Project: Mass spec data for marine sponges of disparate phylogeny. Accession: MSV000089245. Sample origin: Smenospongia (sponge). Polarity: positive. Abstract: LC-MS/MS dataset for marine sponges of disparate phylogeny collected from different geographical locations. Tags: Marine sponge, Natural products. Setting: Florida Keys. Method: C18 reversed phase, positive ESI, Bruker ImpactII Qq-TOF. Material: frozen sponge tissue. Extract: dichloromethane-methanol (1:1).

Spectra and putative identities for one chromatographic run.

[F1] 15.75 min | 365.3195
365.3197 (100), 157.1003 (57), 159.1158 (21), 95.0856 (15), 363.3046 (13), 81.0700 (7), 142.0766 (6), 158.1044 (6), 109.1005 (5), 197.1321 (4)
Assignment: Main product ions: 197.1321 C15H17+, 159.1158 C12H15+, 157.1003 C12H13+, 109.1005 C8H13+, 95.0856 C7H11+, 81.0700 C6H9+. Best ion formula, uncertain: C27H41+. Estimated probability 0.82.

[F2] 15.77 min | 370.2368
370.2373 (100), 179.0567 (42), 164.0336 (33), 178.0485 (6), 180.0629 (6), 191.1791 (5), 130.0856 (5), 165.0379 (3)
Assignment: Peaks explained: 178.0485 C9H8NO3+, 164.0336 C8H6NO3+, 130.0856 C6H12NO2+. C23H32NO3+; most likely C23H31NO3 as [M+H]+. No structure assigned. Likely class: Benzoxazoles. Estimated probability 0.95.

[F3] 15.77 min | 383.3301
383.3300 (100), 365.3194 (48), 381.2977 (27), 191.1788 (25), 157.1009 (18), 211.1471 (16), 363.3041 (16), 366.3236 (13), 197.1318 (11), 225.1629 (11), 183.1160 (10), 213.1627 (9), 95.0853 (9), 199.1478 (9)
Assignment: Assigned ions: 365.3194 C27H41+, 211.1471 C16H19+, 197.1318 C15H17+, 157.1009 C12H13+. Ion formula C27H43O+; adduct and structure open. Likely class: Steroids and steroid derivatives. Estimated probability 0.99.
Candidates, with the chance of each: CC(C)CCCC(C)C1CCC2C3=CC=C4CC(O)C=CC4(C)C3CCC21C as [M+H]+, p=13% | Cholesta-5,7-diene-1,3-diol, CC(C)CCCC(C)C1CCC2C3=CC=C4CC(O)CC(O)C4(C)C3CCC21C as [M+H-H2O]+, p=5% | none of these, p=82%

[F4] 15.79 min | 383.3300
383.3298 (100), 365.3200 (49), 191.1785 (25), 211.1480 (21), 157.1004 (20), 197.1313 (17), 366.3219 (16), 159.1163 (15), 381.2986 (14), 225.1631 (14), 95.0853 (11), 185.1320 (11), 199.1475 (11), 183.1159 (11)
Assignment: Assigned ions: 365.3200 C27H41+, 211.1480 C16H19+, 157.1004 C12H13+. Ion formula C27H43O+; adduct and structure open. Estimated probability 1.00.

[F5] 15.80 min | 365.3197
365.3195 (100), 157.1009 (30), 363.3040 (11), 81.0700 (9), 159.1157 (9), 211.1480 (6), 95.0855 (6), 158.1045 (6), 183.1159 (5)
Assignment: Ion formula C27H41+; adduct and structure open. Estimated probability 0.93.

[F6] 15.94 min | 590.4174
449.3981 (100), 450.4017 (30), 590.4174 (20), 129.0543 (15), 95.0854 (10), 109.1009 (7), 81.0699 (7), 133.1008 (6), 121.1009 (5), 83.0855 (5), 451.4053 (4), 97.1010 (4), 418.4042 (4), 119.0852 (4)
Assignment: Main product ions: 449.3981 C29H53O3+, 129.0543 C6H9O3+, 109.1009 C8H13+, 95.0854 C7H11+. Ion formula C31H61NO7P+; adduct and structure open. Likely class: Glycerophospholipids. Estimated probability 0.95.

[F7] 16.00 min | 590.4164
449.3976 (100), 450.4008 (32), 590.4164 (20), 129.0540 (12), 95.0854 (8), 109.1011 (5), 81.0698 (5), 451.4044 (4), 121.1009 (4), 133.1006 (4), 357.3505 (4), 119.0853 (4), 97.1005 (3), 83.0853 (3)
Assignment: Main product ions: 449.3976 C29H53O3+, 129.0540 C6H9O3+, 109.1011 C8H13+, 95.0854 C7H11+. Ion formula C31H61NO7P+; adduct and structure open. Likely class: Glycerophospholipids. Estimated probability 0.95.

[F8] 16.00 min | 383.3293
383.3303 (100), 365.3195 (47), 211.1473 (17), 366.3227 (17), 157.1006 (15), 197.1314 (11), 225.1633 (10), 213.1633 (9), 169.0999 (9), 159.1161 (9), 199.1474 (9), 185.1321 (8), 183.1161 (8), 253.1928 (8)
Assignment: Fragment formulas: 365.3195 C27H41+, 225.1633 C17H21+, 213.1633 C16H21+, 211.1473 C16H19+, 197.1314 C15H17+, 157.1006 C12H13+. Ion formula C27H43O+; adduct and structure open. Likely class: Steroids and steroid derivatives. Estimated probability 1.00.
Candidates, with the chance of each: CC(C)CCCC(C)C1CC=C2C3=C(CCC21C)C1(C)CCC(O)CC1=CC3 as [M+H]+, p=8% | CC(C)CCCC(C)C1CCC2C3C(O)C=C4CC(O)CCC4(C)C3CC(O)C12C as [M+H-2H2O]+, p=6% | none of these, p=86%

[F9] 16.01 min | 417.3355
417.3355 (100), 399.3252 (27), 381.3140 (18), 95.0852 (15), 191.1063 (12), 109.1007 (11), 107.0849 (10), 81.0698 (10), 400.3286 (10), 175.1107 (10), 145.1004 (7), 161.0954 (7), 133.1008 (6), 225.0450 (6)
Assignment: Main product ions: 399.3252 C27H43O2+, 381.3140 C27H41O+, 95.0852 C7H11+. Ion formula C27H45O3+; adduct and structure open. Estimated probability 1.00.
Candidates for C27H44O3 [M+H]+, with the chance of each: CC(C)CCCC(C)C1CCC2C3=CC(=O)C4CC(O)C(O)CC4(C)C3CCC21C, p=14% | CC(C)CCCC(C)C1CCC2C3C(=O)C=C4CC(O)C(O)CC4(C)C3CCC12C, p=8% | CCCCCCCCC1CCC2C1(C)CCC1C23C=CC2(CC(O)CCC12C)OO3, p=6% | 5alpha,8alpha-epidioxycholest-6-en-3beta-ol, CC(C)CCCC(C)C1CCC2C1(C)CCC1C23C=CC2(CC(O)CCC12C)OO3, p=5% | CC(C)CCCC(C)C1CCC2C3C(=O)C=C4CC(O)(O)CCC4(C)C3CCC12C, p=4% | none of these, p=63%

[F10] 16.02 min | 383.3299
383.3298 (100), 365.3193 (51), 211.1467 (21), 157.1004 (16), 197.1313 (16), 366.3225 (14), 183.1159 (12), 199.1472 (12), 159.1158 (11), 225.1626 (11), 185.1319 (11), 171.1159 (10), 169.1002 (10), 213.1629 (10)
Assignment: Main product ions: 365.3193 C27H41+, 211.1467 C16H19+, 199.1472 C15H19+, 197.1313 C15H17+, 183.1159 C14H15+, 157.1004 C12H13+. Ion formula C27H43O+; adduct and structure open. Likely class: Steroids and steroid derivatives. Estimated probability 1.00.
Candidates, with the chance of each: CC(C)CCCC(C)C1CC=C2C3=C(CCC21C)C1(C)CCC(O)CC1=CC3 as [M+H]+, p=8% | CC(C)CCCC(C)C1CCC2C3C(O)C=C4CC(O)CCC4(C)C3CC(O)C12C as [M+H-2H2O]+, p=6% | none of these, p=86%

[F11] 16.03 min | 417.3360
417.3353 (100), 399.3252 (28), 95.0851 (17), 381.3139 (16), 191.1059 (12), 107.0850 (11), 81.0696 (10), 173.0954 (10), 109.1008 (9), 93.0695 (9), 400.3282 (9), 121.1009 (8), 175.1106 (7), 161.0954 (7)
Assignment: Assigned ions: 399.3252 C27H43O2+, 95.0851 C7H11+. Ion formula C27H45O3+; adduct and structure open. Estimated probability 1.00.
Candidates for C27H44O3 [M+H]+, with the chance of each: CC(C)CCCC(C)C1CCC2C3=CC(=O)C4CC(O)C(O)CC4(C)C3CCC21C, p=21% | CC(C)CCCC(C)C1CCC2C3C(=O)C=C4CC(O)C(O)CC4(C)C3CCC12C, p=12% | 5alpha,8alpha-epidioxycholest-6-en-3beta-ol, CC(C)CCCC(C)C1CCC2C1(C)CCC1C23C=CC2(CC(O)CCC12C)OO3, p=5% | CCCCCCCCC1CCC2C1(C)CCC1C23C=CC2(CC(O)CCC12C)OO3, p=5% | CC(C)CCCC(C)C1CCC2C3C(=O)C(O)=C4CC(O)CCC4(C)C3CCC12C, p=4% | none of these, p=53%

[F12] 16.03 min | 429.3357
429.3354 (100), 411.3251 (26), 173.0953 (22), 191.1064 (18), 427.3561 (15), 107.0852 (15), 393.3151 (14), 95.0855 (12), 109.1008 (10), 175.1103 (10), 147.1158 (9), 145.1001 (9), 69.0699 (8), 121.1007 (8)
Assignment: Fragment formulas: 411.3251 C28H43O2+, 191.1064 C12H15O2+, 173.0953 C12H13O+, 107.0852 C8H11+. C28H44O3, [M+H]+: Ergosterol peroxide or an isomer (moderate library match). CC(C)C(C)C=CC(C)C1CCC2C1(C)CCC1C23C=CC2(CC(O)CCC12C)OO3

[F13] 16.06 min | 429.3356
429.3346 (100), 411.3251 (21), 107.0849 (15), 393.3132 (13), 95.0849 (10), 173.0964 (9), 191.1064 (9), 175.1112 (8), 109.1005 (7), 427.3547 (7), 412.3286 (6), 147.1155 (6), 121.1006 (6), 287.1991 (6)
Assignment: Fragments: 411.3251 C28H43O2+, 393.3132 C28H41O+, 107.0849 C8H11+, 95.0849 C7H11+. C28H44O3, [M+H]+: Ergosterol peroxide or an isomer (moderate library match). CC(C)C(C)C=CC(C)C1CCC2C1(C)CCC1C23C=CC2(CC(O)CCC12C)OO3

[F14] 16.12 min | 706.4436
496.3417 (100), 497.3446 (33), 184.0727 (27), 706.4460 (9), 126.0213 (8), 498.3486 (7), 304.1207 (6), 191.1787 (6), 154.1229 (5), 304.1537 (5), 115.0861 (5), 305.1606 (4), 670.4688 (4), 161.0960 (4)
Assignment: Unknown.

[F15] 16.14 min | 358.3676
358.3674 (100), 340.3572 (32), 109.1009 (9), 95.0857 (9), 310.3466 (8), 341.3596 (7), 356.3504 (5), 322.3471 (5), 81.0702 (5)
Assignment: Assigned ions: 340.3572 C22H46NO+, 109.1009 C8H13+, 95.0857 C7H11+. C22H48NO2+; most likely C22H47NO2 as [M+H]+. No structure assigned. Estimated probability 0.97.

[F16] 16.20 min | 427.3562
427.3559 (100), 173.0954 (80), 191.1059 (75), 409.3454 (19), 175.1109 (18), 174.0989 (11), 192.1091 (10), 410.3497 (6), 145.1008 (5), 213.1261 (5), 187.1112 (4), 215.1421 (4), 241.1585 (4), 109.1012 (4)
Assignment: Fragments: 409.3454 C29H45O+, 191.1059 C12H15O2+, 173.0954 C12H13O+. Level 3: related to the [M+H-H2O]+ ion of Ergosterol peroxide, CC(C)C(C)C=CC(C)C1CCC2C1(C)CCC1C23C=CC2(CC(O)CCC12C)OO3, with +CH4 (+16.0313 Da). That gives C29H47O2+. The formula is firmer than the structure.

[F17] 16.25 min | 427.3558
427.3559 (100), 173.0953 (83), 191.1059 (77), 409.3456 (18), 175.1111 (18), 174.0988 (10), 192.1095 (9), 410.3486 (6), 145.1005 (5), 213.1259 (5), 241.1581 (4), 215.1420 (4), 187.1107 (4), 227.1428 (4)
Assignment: Fragment formulas: 191.1059 C12H15O2+, 173.0953 C12H13O+. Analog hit: Ergosterol peroxide | CC(C)C(C)C=CC(C)C1CCC2C1(C)CCC1C23C=CC2(CC(O)CCC12C)OO3 | [M+H-H2O]+ | delta +16.0313 | +CH4. Ion formula C29H47O2+. The scaffold is a hypothesis.

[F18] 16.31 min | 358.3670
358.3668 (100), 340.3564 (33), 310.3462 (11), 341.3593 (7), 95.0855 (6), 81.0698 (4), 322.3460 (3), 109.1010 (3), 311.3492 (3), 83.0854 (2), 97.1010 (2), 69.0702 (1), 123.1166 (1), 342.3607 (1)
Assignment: C22H48NO2+; most likely C22H47NO2 as [M+H]+. No structure assigned. Estimated probability 0.99.

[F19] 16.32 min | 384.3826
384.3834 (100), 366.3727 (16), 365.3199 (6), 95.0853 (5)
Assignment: Assigned ions: 366.3727 C24H48NO+, 95.0853 C7H11+. C24H50NO2+; most likely C24H49NO2 as [M+H]+. No structure assigned. Estimated probability 0.91.
Candidates for C24H49NO2 [M+H]+, with the chance of each: CCCCCCCCCCCCCCCCCCNCCCCCC(=O)O, p=23% | 8-(hexadecylamino)octanoic acid, CCCCCCCCCCCCCCCCNCCCCCCCC(=O)O, p=4% | NAE 22:0, CCCCCCCCCCCCCCCCCCCCCC(=O)NCCO, p=3% | none of these, p=70%

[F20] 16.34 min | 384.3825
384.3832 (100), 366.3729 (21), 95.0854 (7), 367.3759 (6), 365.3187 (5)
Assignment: C24H50NO2+; most likely C24H49NO2 as [M+H]+. No structure assigned. Estimated probability 0.91.
Candidates for C24H49NO2 [M+H]+, with the chance of each: CCCCCCCCCCCCCCCCCCNCCCCCC(=O)O, p=23% | 8-(hexadecylamino)octanoic acid, CCCCCCCCCCCCCCCCNCCCCCCCC(=O)O, p=4% | NAE 22:0, CCCCCCCCCCCCCCCCCCCCCC(=O)NCCO, p=3% | none of these, p=70%

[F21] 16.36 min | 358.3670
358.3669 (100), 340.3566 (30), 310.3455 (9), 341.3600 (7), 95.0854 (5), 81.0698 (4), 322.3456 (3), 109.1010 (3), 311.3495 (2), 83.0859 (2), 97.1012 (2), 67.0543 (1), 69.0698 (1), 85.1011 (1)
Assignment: Fragments: 340.3566 C22H46NO+, 310.3455 C21H44N+. C22H48NO2+; most likely C22H47NO2 as [M+H]+. No structure assigned. Estimated probability 0.99.

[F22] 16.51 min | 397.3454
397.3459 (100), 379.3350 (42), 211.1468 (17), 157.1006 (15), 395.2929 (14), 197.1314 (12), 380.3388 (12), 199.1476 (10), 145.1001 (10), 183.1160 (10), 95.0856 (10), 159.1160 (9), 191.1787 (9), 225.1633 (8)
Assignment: Fragments: 379.3350 C28H43+, 211.1468 C16H19+. Ion formula C28H45O+; adduct and structure open. Likely class: Steroids and steroid derivatives. Estimated probability 1.00.

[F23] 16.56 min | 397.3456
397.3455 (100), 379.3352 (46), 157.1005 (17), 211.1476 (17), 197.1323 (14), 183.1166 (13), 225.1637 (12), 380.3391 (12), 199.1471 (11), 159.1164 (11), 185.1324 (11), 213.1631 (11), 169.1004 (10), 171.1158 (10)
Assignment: Fragment formulas: 379.3352 C28H43+, 211.1476 C16H19+, 197.1323 C15H17+, 157.1005 C12H13+. Ion formula C28H45O+; adduct and structure open. Likely class: Steroids and steroid derivatives. Estimated probability 1.00.

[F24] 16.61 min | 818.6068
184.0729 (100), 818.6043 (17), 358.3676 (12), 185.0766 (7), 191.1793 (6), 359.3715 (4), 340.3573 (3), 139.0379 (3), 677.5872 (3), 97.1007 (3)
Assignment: Assigned ions: 358.3676 C22H48NO2+, 184.0729 C5H15NO4P+. Lipid: PC O-40:7 (C48H84NO7P, [M+H]+).

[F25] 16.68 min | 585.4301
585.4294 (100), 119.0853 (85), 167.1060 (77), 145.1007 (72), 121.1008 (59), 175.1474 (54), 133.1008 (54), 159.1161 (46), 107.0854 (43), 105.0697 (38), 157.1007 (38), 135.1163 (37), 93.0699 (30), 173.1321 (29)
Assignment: C40H56O3, [M+H]+: Antheraxanthin or an isomer (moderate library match). CC(C=CC=C(C)C=CC1=C(C)CC(O)CC1(C)C)=CC=CC=C(C)C=CC=C(C)C=CC12OC1(C)CC(O)CC2(C)C. Compound class: Lipids and lipid-like molecules > Prenol lipids.

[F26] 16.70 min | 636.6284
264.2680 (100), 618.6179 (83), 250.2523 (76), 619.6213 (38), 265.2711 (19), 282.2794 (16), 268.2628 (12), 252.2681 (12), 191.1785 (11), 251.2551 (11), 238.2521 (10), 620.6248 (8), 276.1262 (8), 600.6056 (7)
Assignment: Fragment formulas: 618.6179 C41H80NO2+, 264.2680 C18H34N+, 250.2523 C17H32N+. ceramide; Cer 41:1;O2; C41H81NO3; [M+H]+.

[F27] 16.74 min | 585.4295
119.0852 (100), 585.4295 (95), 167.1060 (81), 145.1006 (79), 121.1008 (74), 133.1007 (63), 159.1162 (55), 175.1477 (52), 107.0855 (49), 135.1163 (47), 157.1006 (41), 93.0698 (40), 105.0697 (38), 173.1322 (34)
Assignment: Fragments: 175.1477 C13H19+, 159.1162 C12H15+, 145.1006 C11H13+, 133.1007 C10H13+, 121.1008 C9H13+, 119.0852 C9H11+. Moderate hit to Antheraxanthin, CC(C=CC=C(C)C=CC1=C(C)CC(O)CC1(C)C)=CC=CC=C(C)C=CC=C(C)C=CC12OC1(C)CC(O)CC2(C)C; C40H56O3 as [M+H]+. The formula is firmer than the structure.

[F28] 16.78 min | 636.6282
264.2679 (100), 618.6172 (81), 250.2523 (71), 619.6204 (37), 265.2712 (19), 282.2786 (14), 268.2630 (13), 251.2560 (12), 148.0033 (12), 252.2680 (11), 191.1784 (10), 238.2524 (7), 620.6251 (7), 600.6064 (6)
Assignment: Main product ions: 618.6172 C41H80NO2+, 264.2679 C18H34N+, 250.2523 C17H32N+. Level 3: Cer 41:1;O2 | C41H81NO3 | [M+H]+.

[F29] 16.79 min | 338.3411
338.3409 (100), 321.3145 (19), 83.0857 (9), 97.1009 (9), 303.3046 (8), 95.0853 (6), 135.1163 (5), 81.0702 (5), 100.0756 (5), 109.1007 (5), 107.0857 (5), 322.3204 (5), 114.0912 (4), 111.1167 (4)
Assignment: C22H44NO+; most likely C22H43NO as [M+H]+. No structure assigned. Likely class: Fatty Acyls. Estimated probability 0.97.

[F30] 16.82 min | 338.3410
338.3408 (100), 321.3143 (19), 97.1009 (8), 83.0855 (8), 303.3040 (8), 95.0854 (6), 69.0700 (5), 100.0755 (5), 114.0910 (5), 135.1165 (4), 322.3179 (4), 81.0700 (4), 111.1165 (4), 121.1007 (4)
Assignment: Assigned ions: 321.3143 C22H41O+, 303.3040 C22H39+, 97.1009 C7H13+, 95.0854 C7H11+, 83.0855 C6H11+, 69.0700 C5H9+. C22H44NO+; most likely C22H43NO as [M+H]+. No structure assigned. Likely class: Fatty Acyls. Estimated probability 0.98.
